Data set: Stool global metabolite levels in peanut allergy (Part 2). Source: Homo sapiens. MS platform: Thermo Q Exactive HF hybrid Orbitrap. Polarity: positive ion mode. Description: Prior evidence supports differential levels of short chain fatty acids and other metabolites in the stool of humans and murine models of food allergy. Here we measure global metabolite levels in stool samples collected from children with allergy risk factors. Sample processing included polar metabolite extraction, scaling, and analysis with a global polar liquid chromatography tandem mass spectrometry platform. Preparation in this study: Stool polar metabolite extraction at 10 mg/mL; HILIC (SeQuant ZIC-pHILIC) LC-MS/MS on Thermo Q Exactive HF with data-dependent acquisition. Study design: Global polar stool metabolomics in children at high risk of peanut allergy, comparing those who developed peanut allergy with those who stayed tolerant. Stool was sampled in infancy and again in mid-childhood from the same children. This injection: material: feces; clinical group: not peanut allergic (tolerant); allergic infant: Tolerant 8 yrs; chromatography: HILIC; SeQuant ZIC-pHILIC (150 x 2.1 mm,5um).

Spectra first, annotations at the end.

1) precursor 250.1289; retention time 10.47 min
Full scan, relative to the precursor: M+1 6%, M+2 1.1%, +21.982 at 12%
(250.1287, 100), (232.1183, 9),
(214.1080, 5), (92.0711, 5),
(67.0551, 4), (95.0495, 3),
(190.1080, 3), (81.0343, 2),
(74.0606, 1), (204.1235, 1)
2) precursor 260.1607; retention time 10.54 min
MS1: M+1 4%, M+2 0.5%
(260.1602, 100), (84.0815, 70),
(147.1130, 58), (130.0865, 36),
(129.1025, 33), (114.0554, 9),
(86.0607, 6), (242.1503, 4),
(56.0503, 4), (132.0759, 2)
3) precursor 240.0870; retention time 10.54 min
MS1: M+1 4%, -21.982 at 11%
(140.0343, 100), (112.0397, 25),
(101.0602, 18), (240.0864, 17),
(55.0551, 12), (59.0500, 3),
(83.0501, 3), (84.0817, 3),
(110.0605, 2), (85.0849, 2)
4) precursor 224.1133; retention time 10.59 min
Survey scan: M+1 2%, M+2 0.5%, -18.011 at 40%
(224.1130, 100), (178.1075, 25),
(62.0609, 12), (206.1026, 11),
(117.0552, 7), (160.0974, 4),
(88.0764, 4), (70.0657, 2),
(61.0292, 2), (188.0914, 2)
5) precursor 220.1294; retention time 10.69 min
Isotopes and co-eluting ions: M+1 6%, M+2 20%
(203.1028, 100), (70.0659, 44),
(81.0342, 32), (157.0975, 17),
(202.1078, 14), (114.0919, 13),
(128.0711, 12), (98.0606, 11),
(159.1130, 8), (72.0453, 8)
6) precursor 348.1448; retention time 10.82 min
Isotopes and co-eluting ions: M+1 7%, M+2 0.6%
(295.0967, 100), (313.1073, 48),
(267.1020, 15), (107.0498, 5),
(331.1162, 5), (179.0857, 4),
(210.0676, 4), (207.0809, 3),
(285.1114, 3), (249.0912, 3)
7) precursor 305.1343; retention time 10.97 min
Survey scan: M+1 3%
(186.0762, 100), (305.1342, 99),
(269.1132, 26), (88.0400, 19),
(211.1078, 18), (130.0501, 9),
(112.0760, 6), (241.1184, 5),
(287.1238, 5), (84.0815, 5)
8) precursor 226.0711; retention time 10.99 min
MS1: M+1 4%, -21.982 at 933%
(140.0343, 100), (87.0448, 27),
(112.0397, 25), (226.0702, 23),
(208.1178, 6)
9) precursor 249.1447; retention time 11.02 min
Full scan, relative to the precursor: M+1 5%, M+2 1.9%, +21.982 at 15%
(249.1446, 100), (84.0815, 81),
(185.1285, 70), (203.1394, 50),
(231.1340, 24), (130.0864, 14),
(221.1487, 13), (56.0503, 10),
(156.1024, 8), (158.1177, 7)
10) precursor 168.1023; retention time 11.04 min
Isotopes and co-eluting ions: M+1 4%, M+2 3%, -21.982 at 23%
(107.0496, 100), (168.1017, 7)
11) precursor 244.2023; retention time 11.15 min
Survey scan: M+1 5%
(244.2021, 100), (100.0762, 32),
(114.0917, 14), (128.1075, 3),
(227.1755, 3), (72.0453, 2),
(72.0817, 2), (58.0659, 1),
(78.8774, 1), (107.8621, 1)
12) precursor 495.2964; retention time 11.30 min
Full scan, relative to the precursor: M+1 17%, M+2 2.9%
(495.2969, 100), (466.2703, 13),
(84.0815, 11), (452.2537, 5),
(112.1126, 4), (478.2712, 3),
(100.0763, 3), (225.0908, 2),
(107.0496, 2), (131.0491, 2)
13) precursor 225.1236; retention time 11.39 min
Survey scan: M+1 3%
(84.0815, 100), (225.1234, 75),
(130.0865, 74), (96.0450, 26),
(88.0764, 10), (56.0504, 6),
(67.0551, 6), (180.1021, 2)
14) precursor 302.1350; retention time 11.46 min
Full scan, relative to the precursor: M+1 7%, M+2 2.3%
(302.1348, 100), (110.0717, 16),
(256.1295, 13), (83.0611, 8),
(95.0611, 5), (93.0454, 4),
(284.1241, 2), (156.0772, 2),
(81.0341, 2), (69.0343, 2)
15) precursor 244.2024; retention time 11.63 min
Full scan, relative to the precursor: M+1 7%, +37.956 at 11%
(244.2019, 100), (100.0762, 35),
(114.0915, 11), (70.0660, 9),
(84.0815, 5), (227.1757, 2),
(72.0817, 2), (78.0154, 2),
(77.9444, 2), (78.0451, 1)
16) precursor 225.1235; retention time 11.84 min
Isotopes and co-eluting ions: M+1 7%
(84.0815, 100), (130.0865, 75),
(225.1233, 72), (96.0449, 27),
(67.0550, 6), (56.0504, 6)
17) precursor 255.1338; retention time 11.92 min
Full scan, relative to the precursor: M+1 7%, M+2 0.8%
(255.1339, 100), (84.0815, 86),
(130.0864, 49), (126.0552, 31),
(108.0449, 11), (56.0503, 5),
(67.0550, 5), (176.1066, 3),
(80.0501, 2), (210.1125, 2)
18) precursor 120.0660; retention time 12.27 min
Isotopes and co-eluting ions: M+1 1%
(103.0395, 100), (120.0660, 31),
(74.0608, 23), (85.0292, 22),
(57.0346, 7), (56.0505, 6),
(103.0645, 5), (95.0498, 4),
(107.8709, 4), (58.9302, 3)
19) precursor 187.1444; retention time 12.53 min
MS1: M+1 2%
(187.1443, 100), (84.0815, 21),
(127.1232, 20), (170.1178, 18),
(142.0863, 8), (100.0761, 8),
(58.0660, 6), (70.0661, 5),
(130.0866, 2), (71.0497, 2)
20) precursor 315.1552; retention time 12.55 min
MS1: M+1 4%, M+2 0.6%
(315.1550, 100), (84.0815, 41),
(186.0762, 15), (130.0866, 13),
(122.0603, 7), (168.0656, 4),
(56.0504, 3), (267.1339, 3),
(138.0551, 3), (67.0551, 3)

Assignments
1 (250.1289): Ion formula C10H20NO6+; adduct and structure open.
Chance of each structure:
- voglibose, OCC(CO)NC1CC(O)(CO)C(O)C(O)C1O as [M+H-H2O]+, p=22%
- OCC1=CC(NC(CO)CO)C(O)C(O)C1O as [M+H]+, p=18%
- other, p=60%
Peaks:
- 67.0551: C5H7+ loss of C5H13NO6
- 74.0606: C3H8NO+ loss of C7H12O5
- 81.0343: C5H5O+ loss of C5H15NO5
- 92.0711: C3H10NO2+ loss of C7H10O4
- 95.0495: C6H7O+ loss of C4H13NO5
- 190.1080: C8H16NO4+ loss of C2H4O2
- 204.1235: C9H18NO4+ loss of CH2O2
- 214.1080: C10H16NO4+ loss of 2 H2O
- 232.1183: C10H18NO5+ loss of H2O
- 250.1287: C10H20NO6+ precursor
2 (260.1607): Likely formula C11H21N3O4 ([M+H]+, ion C11H22N3O4+). Class: Carboxylic acids and derivatives.
Chance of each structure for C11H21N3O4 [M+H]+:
- CC(=O)NC(C)C(=O)NC(CCCCN)C(=O)O (in silico), p=16%
- other, p=84%
Peaks:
- 56.0503: C3H6N+
- 84.0815: C5H10N+ loss of C6H12N2O4
- 86.0607: C4H8NO+ loss of C7H14N2O3
- 114.0554: C5H8NO2+ loss of C6H14N2O2
- 129.1025: C6H13N2O+ loss of C5H9NO3
- 130.0865: C6H12NO2+ loss of C5H10N2O2
- 147.1130: C6H15N2O2+ loss of C5H7NO2
- 242.1503: C11H20N3O3+ loss of H2O
- 260.1602: C11H22N3O4+ precursor
3 (240.0870): Likely formula C11H13NO5 ([M+H]+, ion C11H14NO5+). Class: Pyridines and derivatives.
Peaks:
- 55.0551: C4H7+ loss of C7H7NO5
- 101.0602: C5H9O2+ loss of C6H5NO3
- 112.0397: C5H6NO2+ loss of C6H8O3
- 140.0343: C6H6NO3+ loss of C5H8O2
- 240.0864: C11H14NO5+ precursor
4 (224.1133): Likely formula C8H17NO6 ([M+H]+, ion C8H18NO6+). Class: Carboxylic acids and derivatives.
Chance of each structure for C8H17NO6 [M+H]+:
- CC(NCC(O)C(O)C(O)CO)C(=O)O, p=20%
- O=C(O)C(CC(O)C(O)CO)NCCO (in silico), p=4%
- CC(O)C(OC(CO)OCCN)C(=O)O, p=4%
- other, p=72%
Peaks:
- 61.0292: C2H5O2+ loss of C6H13NO4
- 62.0609: C2H8NO+ loss of C6H10O5
- 70.0657: C4H8N+ loss of C4H10O6
- 88.0764: C4H10NO+ loss of C4H8O5
- 117.0552: C5H9O3+ loss of C3H9NO3
- 160.0974: C7H14NO3+ loss of CH2O2 + H2O
- 178.1075: C7H16NO4+ loss of CH2O2
- 188.0914: C8H14NO4+ loss of 2 H2O
- 206.1026: C8H16NO5+ loss of H2O
- 224.1130: C8H18NO6+ precursor
5 (220.1294): Likely formula C8H17N3O4 ([M+H]+, ion C8H18N3O4+). Class: Carboxylic acids and derivatives.
Chance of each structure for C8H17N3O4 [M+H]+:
- NC(=O)NCCCC(NCCO)C(=O)O (in silico), p=21%
- other, p=79%
Peaks:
- 70.0659: C4H8N+ loss of C4H10N2O4
- 72.0453: C3H6NO+ loss of C5H12N2O3
- 81.0342: C5H5O+ loss of C3H13N3O3
- 98.0606: C5H8NO+ loss of C3H10N2O3
- 114.0919: C6H12NO+ loss of C2H6N2O3
- 128.0711: C6H10NO2+ loss of C2H8N2O2
- 157.0975: C7H13N2O2+ loss of CH5NO2
- 159.1130: C7H15N2O2+ loss of CH3NO2
- 203.1028: C8H15N2O4+ loss of NH3
6 (348.1448): Ion formula C18H22NO6+; adduct and structure open.
Peaks:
- 107.0498: C7H7O+
- 267.1020: C17H15O3+ loss of CH7NO3
- 295.0967: C18H15O4+ loss of 2 H2O + NH3
- 313.1073: C18H17O5+ loss of H2O + NH3
7 (305.1343): Likely formula C12H20N2O7 ([M+H]+, ion C12H21N2O7+). Class: Carboxylic acids and derivatives.
Peaks:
- 84.0815: C5H10N+
- 88.0400: C3H6NO2+
- 112.0760: C6H10NO+ loss of C6H11NO6
- 130.0501: C5H8NO3+ loss of C7H13NO4
- 186.0762: C8H12NO4+ loss of C4H9NO3
- 211.1078: C10H15N2O3+ loss of C2H6O4
- 241.1184: C11H17N2O4+ loss of CH2O2 + H2O
- 269.1132: C12H17N2O5+ loss of 2 H2O
- 287.1238: C12H19N2O6+ loss of H2O
- 305.1342: C12H21N2O7+ precursor
8 (226.0711): Likely formula C10H11NO5 ([M+H]+, ion C10H12NO5+). Class: Pyridines and derivatives.
Chance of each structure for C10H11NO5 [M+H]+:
- O=C(O)CCCOC(=O)c1cccnc1O (in silico), p=14%
- other, p=86%
Peaks:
- 87.0448: C4H7O2+ loss of C6H5NO3
- 112.0397: C5H6NO2+ loss of C5H6O3
- 140.0343: C6H6NO3+ loss of C4H6O2
- 226.0702: C10H12NO5+ precursor
9 (249.1447): Likely formula C10H20N2O5 ([M+H]+, ion C10H21N2O5+). Class: Carboxylic acids and derivatives.
Peaks:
- 56.0503: C3H6N+ loss of C7H15NO5
- 84.0815: C5H10N+ loss of C5H11NO5
- 130.0864: C6H12NO2+ loss of C4H9NO3
- 156.1024: C8H14NO2+ loss of C2H7NO3
- 158.1177: C8H16NO2+ loss of C2H5NO3
- 185.1285: C9H17N2O2+ loss of CH2O2 + H2O
- 203.1394: C9H19N2O3+ loss of CH2O2
- 231.1340: C10H19N2O4+ loss of H2O
- 249.1446: C10H21N2O5+ precursor
10 (168.1023): Ion formula C9H14NO2+; adduct and structure open.
Peaks:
- 107.0496: C7H7O+ loss of C2H7NO
- 168.1017: C9H14NO2+ precursor
11 (244.2023): Likely formula C12H25N3O2 ([M+H]+, ion C12H26N3O2+). Class: Carboxylic acids and derivatives.
Chance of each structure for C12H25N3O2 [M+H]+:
- CCC(=O)NCCCCNCCCNC(C)=O (in silico), p=11%
- CCC(=O)NCCCNCCCCNC(C)=O (in silico), p=5%
- other, p=84%
Peaks:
- 72.0453: C3H6NO+ loss of C9H20N2O
- 72.0817: C4H10N+ loss of C8H16N2O2
- 100.0762: C5H10NO+ loss of C7H16N2O
- 114.0917: C6H12NO+ loss of C6H14N2O
- 128.1075: C7H14NO+ loss of C5H12N2O
- 227.1755: C12H23N2O2+ loss of NH3
- 244.2021: C12H26N3O2+ precursor
12 (495.2964): Likely formula C28H38N4O4 ([M+H]+, ion C28H39N4O4+). Class: Macrolactams.
Chance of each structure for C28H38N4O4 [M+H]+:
- O=C1CC2NCCCNCCCCN(CCCN1)C(=O)CCc1ccc(O)c(c1)Oc1ccc2cc1 (in silico), p=13%
- O=C1CC2NCCCNCCCCN(CCCN1)C(=O)C(Cc1ccc(O)cc1)c1cc2ccc1O (in silico), p=4%
- other, p=83%
Peaks:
- 84.0815: C5H10N+
- 100.0763: C5H10NO+
- 107.0496: C7H7O+
- 112.1126: C7H14N+
- 131.0491: C9H7O+
- 225.0908: C15H13O2+
- 452.2537: C26H34N3O4+ loss of C2H5N
- 466.2703: C27H36N3O4+ loss of CH3N
- 478.2712: C28H36N3O4+ loss of NH3
- 495.2969: C28H39N4O4+ precursor
13 (225.1236): Ion formula C11H17N2O3+; adduct and structure open. Class: Carboxylic acids and derivatives.
Chance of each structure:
- 2-amino-6-(3-hydroxypyridin-1-ium-1-yl)hexanoic acid, NC(CCCC[n+]1cccc(O)c1)C(=O)O as [M]+, p=30%
- NC(CCCCn1ccc(=O)cc1)C(=O)O as [M+H]+ (in silico), p=4%
- other, p=66%
Peaks:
- 56.0504: C3H6N+ loss of C8H11NO3
- 67.0551: C5H7+ loss of C6H10N2O3
- 84.0815: C5H10N+ loss of C6H7NO3
- 88.0764: C4H10NO+ loss of C7H7NO2
- 96.0450: C5H6NO+ loss of C6H11NO2
- 130.0865: C6H12NO2+ loss of C5H5NO
- 225.1234: C11H17N2O3+ precursor
14 (302.1350): Likely formula C12H19N3O6 ([M+H]+, ion C12H20N3O6+). Class: Carboxylic acids and derivatives.
Peaks:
- 69.0343: C4H5O+
- 81.0341: C5H5O+
- 83.0611: C4H7N2+
- 93.0454: C5H5N2+
- 95.0611: C5H7N2+
- 110.0717: C5H8N3+ loss of C7H12O6
- 156.0772: C6H10N3O2+ loss of C6H10O4
- 256.1295: C11H18N3O4+ loss of CH2O2
- 284.1241: C12H18N3O5+ loss of H2O
- 302.1348: C12H20N3O6+ precursor
15 (244.2024): Likely formula C12H25N3O2 ([M+H]+, ion C12H26N3O2+). Class: Carboxylic acids and derivatives.
Chance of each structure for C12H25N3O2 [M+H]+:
- CCC(=O)NCCCCNCCCNC(C)=O (in silico), p=17%
- CCC(=O)NCCCNCCCCNC(C)=O (in silico), p=4%
- other, p=79%
Peaks:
- 70.0660: C4H8N+ loss of C8H18N2O2
- 72.0817: C4H10N+ loss of C8H16N2O2
- 84.0815: C5H10N+ loss of C7H16N2O2
- 100.0762: C5H10NO+ loss of C7H16N2O
- 114.0915: C6H12NO+ loss of C6H14N2O
- 227.1757: C12H23N2O2+ loss of NH3
- 244.2019: C12H26N3O2+ precursor
16 (225.1235): Ion formula C11H17N2O3+; adduct and structure open. Class: Carboxylic acids and derivatives.
Chance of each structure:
- 2-amino-6-(3-hydroxypyridin-1-ium-1-yl)hexanoic acid, NC(CCCC[n+]1cccc(O)c1)C(=O)O as [M]+, p=30%
- NC(CCCCn1ccc(=O)cc1)C(=O)O as [M+H]+ (in silico), p=4%
- other, p=66%
Peaks:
- 56.0504: C3H6N+ loss of C8H11NO3
- 67.0550: C5H7+ loss of C6H10N2O3
- 84.0815: C5H10N+ loss of C6H7NO3
- 96.0449: C5H6NO+ loss of C6H11NO2
- 130.0865: C6H12NO2+ loss of C5H5NO
- 225.1233: C11H17N2O3+ precursor
17 (255.1338): Likely formula C12H18N2O4 ([M+H]+, ion C12H19N2O4+). Class: Carboxylic acids and derivatives.
Chance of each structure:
- NC(CCCC[n+]1cc(O)cc(CO)c1)C(=O)O as [M]+, p=12%
- Pyridosine, Cc1cc(=O)c(O)cn1CCCCC(N)C(=O)O as [M+H]+, p=10%
- Cc1c(O)c(=O)ccn1CCCCC(N)C(=O)O as [M+H]+, p=4%
- other, p=74%
Peaks:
- 56.0503: C3H6N+ loss of C9H13NO4
- 67.0550: C5H7+ loss of C7H12N2O4
- 84.0815: C5H10N+ loss of C7H9NO4
- 108.0449: C6H6NO+ loss of C6H13NO3
- 126.0552: C6H8NO2+ loss of C6H11NO2
- 130.0864: C6H12NO2+ loss of C6H7NO2
- 255.1339: C12H19N2O4+ precursor
18 (120.0660): Ion formula C4H10NO3+; adduct and structure open.
Chance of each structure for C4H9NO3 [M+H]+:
- 2-hydroxy-4-aminobutanoate, NCCC(O)C(=O)O, p=10%
- other, p=90%
Peaks:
- 56.0505: C3H6N+ loss of CH2O2 + H2O
- 57.0346: C3H5O+ loss of CH5NO2
- 74.0608: C3H8NO+ loss of CH2O2
- 85.0292: C4H5O2+ loss of H2O + NH3
- 103.0395: C4H7O3+ loss of NH3
- 120.0660: C4H10NO3+ precursor
19 (187.1444): Likely formula C9H18N2O2 ([M+H]+, ion C9H19N2O2+).
Chance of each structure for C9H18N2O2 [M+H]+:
- 2-[1-(3-aminopropyl)pyrrolidin-2-yl]acetic acid, NCCCN1CCCC1CC(=O)O, p=44%
- other, p=56%
Peaks:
- 58.0660: C3H8N+ loss of C6H11NO2
- 70.0661: C4H8N+ loss of C5H11NO2
- 71.0497: C4H7O+ loss of C5H12N2O
- 84.0815: C5H10N+ loss of C4H9NO2
- 100.0761: C5H10NO+ loss of C4H9NO
- 127.1232: C7H15N2+ loss of C2H4O2
- 130.0866: C6H12NO2+ loss of C3H7N
- 142.0863: C7H12NO2+ loss of C2H7N
- 170.1178: C9H16NO2+ loss of NH3
- 187.1443: C9H19N2O2+ precursor
20 (315.1552): Ion formula C14H23N2O6+; adduct and structure open. Class: Carboxylic acids and derivatives.
Peaks:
- 56.0504: C3H6N+
- 67.0551: C5H7+
- 84.0815: C5H10N+
- 122.0603: C7H8NO+ loss of C7H15NO5
- 130.0866: C6H12NO2+ loss of C8H11NO4
- 138.0551: C7H8NO2+ loss of C7H15NO4
- 168.0656: C8H10NO3+ loss of C6H13NO3
- 186.0762: C8H12NO4+ loss of C6H11NO2
- 267.1339: C13H19N2O4+ loss of CH4O2
- 315.1550: C14H23N2O6+ precursor
